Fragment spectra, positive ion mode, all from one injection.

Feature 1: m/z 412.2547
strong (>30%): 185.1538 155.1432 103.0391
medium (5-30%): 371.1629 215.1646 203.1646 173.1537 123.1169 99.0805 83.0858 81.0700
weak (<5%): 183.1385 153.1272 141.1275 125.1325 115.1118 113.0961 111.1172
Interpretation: Likely formula C18H34O9 ([M+NH4]+, ion C18H38NO9+). tR 391 s.
Fragment ions: m/z 81.0700 C6H9+; m/z 83.0858 C6H11+; m/z 99.0805 C6H11O+; m/z 103.0391 C4H7O3+; m/z 123.1169 C9H15+; m/z 125.1325 C9H17+; m/z 155.1432 C10H19O+; m/z 173.1537 C10H21O2+; m/z 185.1538 C11H21O2+; m/z 203.1646 C11H23O3+; m/z 215.1646 C12H23O3+

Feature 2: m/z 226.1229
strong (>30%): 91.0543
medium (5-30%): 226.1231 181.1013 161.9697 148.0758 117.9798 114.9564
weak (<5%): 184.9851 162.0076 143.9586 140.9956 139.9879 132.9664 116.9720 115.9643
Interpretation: Ion formula C15H16NO+; adduct and structure open. Class: Benzene and substituted derivatives. tR 330 s.
Fragment ions: m/z 91.0543 C7H7+; m/z 148.0758 C9H10NO+ loss of C6H6; m/z 181.1013 C14H13+ loss of CH3NO; m/z 226.1231 precursor

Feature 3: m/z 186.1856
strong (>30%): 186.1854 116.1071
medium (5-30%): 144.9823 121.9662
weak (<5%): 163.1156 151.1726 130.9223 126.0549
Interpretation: Likely formula C11H23NO ([M+H]+, ion C11H24NO+). tR 344 s.
Fragment ions: m/z 116.1071 C6H14NO+ loss of C5H10; m/z 186.1854 precursor
Structure candidates for C11H23NO [M+H]+, most likely first: 4-methyl-N-(2-methylbutyl)pentanamide, CCC(C)CNC(=O)CCC(C)C (18%); CCC(C)CNC(=O)C(C)C(C)C (in silico) (7%); N-[(2S)-2-methylbutyl]hexanamide, CCCCCC(=O)NCC(C)CC (3%); something else (72%)

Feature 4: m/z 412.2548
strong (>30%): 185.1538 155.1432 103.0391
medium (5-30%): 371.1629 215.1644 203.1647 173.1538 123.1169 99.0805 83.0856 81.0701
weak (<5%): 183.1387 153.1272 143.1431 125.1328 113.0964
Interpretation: Likely formula C18H34O9 ([M+NH4]+, ion C18H38NO9+). tR 364 s.
Fragment ions: m/z 81.0701 C6H9+; m/z 83.0856 C6H11+; m/z 99.0805 C6H11O+; m/z 103.0391 C4H7O3+; m/z 113.0964 C7H13O+; m/z 123.1169 C9H15+; m/z 155.1432 C10H19O+; m/z 173.1538 C10H21O2+; m/z 185.1538 C11H21O2+; m/z 203.1647 C11H23O3+; m/z 215.1644 C12H23O3+

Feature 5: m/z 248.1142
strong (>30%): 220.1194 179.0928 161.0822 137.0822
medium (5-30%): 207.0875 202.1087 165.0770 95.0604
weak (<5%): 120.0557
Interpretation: Tentative composition C11H14N5O2+. tR 472 s.
Fragment ions: m/z 95.0604 C5H7N2+; m/z 120.0557 C6H6N3+; m/z 137.0822 C6H9N4+; m/z 161.0822 C8H9N4+ loss of C3H5NO2; m/z 165.0770 C7H9N4O+ loss of C4H5NO; m/z 179.0928 C8H11N4O+ loss of C3H3NO; m/z 202.1087 C10H12N5+ loss of CH2O2; m/z 207.0875 C9H11N4O2+ loss of C2H3N; m/z 220.1194 C10H14N5O+ loss of CO

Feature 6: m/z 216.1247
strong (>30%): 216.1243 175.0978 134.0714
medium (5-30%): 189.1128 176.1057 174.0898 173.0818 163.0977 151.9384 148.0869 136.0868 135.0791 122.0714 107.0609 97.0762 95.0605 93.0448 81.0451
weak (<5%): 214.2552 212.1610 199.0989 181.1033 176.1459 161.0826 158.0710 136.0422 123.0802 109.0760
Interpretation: Ion formula C11H14N5+; adduct and structure open. tR 427 s.
Fragment ions: m/z 81.0451 C4H5N2+; m/z 93.0448 C5H5N2+; m/z 95.0605 C5H7N2+; m/z 97.0762 C5H9N2+; m/z 107.0609 C6H7N2+; m/z 109.0760 C6H9N2+; m/z 122.0714 C6H8N3+ loss of C5H6N2; m/z 134.0714 C7H8N3+ loss of C4H6N2; m/z 136.0868 C7H10N3+ loss of C4H4N2; m/z 148.0869 C8H10N3+ loss of C3H4N2; m/z 158.0710 C9H8N3+ loss of C2H6N2; m/z 163.0977 C8H11N4+ loss of C3H3N; m/z 173.0818 C9H9N4+ loss of C2H5N; m/z 174.0898 C9H10N4+•; m/z 175.0978 C9H11N4+ loss of C2H3N; m/z 176.1057 C9H12N4+•; m/z 189.1128 C10H13N4+ loss of HCN; m/z 216.1243 precursor

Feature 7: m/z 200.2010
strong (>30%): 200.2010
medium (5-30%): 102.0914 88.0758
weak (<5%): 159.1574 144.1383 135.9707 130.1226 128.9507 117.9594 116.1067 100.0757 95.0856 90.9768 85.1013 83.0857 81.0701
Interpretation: Likely formula C12H25NO ([M+H]+, ion C12H26NO+). tR 351 s.
Fragment ions: m/z 81.0701 C6H9+; m/z 83.0857 C6H11+; m/z 85.1013 C6H13+; m/z 88.0758 C4H10NO+; m/z 95.0856 C7H11+; m/z 100.0757 C5H10NO+; m/z 102.0914 C5H12NO+ loss of C7H14; m/z 116.1067 C6H14NO+ loss of C6H12; m/z 130.1226 C7H16NO+ loss of C5H10; m/z 144.1383 C8H18NO+ loss of C4H8; m/z 200.2010 precursor
Structure candidates for C12H25NO [M+H]+, most likely first: Dodecanamide, CCCCCCCCCCCC(N)=O (44%); N,N-Dimethyldecanamide, CCCCCCCCCC(=O)N(C)C (5%); something else (51%)

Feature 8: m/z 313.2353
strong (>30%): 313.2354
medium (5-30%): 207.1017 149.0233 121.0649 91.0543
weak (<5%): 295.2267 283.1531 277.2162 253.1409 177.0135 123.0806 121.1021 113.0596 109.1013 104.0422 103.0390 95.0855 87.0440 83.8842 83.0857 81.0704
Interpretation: Likely formula C16H34O4 ([M+Na]+, ion C16H34NaO4+). Class: Organooxygen compounds. Another ion of the same compound would help confirm this. tR 360 s.
Fragment ions: m/z 81.0704 C6H9+; m/z 83.0857 C6H11+; m/z 87.0440 C4H7O2+; m/z 91.0543 C7H7+; m/z 95.0855 C7H11+; m/z 103.0390 C4H7O3+; m/z 109.1013 C8H13+; m/z 113.0596 C6H9O2+; m/z 121.1021 C9H13+; m/z 123.0806 C8H11O+; m/z 313.2354 precursor

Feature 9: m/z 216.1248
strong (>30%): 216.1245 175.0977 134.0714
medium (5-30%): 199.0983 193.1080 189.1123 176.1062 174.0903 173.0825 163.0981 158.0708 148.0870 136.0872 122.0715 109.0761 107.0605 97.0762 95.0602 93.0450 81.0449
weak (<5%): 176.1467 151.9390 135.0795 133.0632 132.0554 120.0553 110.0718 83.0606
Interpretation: Ion formula C11H14N5+; adduct and structure open. tR 475 s.
Fragment ions: m/z 81.0449 C4H5N2+; m/z 83.0606 C4H7N2+; m/z 93.0450 C5H5N2+; m/z 95.0602 C5H7N2+; m/z 97.0762 C5H9N2+; m/z 107.0605 C6H7N2+; m/z 109.0761 C6H9N2+; m/z 120.0553 C6H6N3+ loss of C5H8N2; m/z 122.0715 C6H8N3+ loss of C5H6N2; m/z 134.0714 C7H8N3+ loss of C4H6N2; m/z 136.0872 C7H10N3+ loss of C4H4N2; m/z 148.0870 C8H10N3+ loss of C3H4N2; m/z 158.0708 C9H8N3+ loss of C2H6N2; m/z 163.0981 C8H11N4+ loss of C3H3N; m/z 173.0825 C9H9N4+ loss of C2H5N; m/z 174.0903 C9H10N4+•; m/z 175.0977 C9H11N4+ loss of C2H3N; m/z 176.1062 C9H12N4+•; m/z 199.0983 C11H11N4+ loss of NH3; m/z 216.1245 precursor

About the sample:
Mass spectrometer: Q Exactive
Run type: blank
Title: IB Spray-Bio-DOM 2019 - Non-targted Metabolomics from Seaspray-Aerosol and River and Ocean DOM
